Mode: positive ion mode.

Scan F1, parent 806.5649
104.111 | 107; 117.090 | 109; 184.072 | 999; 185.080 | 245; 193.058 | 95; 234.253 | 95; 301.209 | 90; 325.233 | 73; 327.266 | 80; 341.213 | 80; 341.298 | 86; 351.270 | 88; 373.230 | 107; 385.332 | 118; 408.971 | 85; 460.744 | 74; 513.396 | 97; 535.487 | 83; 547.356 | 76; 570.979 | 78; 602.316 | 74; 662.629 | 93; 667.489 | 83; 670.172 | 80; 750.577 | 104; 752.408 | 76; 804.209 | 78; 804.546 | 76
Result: Fragments are those of a phosphatidylcholine. Mass fits PC 38:6, C46H80NO8P, as [M+H]+. RT 453 s.
Fragment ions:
  117.090 = C6H13O2+
  184.072 = C5H15NO4P+
  185.080 = C9H13O4+
  325.233 = C19H33O4+
  327.266 = C23H35O+
  385.332 = C23H45O4+
  513.396 = C33H53O4+
  547.356 = C32H52O5P+
  750.577 = C44H81NO6P+ (loss of C2O2)

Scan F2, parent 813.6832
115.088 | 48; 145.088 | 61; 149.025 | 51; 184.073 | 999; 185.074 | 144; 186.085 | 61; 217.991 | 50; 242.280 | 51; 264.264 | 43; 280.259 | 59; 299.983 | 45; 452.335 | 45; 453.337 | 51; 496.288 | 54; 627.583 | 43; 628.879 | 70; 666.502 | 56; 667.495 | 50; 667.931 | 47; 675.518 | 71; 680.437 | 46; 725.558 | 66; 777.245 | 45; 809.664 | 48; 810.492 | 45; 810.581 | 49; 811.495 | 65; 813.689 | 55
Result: Lipid: SM 42:2;O2 (C47H93N2O6P, [M+H]+). RT 511 s.
Fragment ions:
  184.073 = C5H15NO4P+
  627.583 = C39H80O3P+
  813.689 = precursor

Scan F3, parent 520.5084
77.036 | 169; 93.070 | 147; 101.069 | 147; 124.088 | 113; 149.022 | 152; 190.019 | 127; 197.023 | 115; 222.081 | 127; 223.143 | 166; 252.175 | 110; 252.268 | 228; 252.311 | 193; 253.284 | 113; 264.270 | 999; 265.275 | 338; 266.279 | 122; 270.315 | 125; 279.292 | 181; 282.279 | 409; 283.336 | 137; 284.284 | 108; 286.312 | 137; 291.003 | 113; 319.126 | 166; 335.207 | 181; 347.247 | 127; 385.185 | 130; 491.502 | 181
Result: Fragments are those of a ceramide. Mass fits Cer 18:1;O2/16:0, C34H67NO3, as [M+H-H2O]+. RT 749 s.
Fragment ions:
  93.070 = C7H9+
  252.268 = C17H34N+
  264.270 = C18H34N+
  270.315 = C18H40N+
  282.279 = C18H36NO+
  283.336 = C20H43+
  286.312 = C18H40NO+

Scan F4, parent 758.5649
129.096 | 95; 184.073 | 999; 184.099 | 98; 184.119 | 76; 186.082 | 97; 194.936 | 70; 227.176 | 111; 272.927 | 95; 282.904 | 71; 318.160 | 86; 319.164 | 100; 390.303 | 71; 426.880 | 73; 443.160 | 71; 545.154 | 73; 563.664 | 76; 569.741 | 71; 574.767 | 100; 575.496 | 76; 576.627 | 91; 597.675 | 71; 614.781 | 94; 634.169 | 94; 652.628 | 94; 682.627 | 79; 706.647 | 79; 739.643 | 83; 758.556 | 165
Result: [M+H]+ of PC 34:2, C42H80NO8P (rule-based lipid annotation). RT 812 s.
Fragment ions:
  184.073 = C5H15NO4P+
  319.164 = C15H28O5P+

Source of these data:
Study organism: Homo sapiens
Instrument: maXis
Preparation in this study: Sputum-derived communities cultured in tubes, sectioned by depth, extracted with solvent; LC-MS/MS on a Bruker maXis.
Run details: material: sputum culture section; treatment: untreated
Data set: 3D WinCF Tubes
Accession: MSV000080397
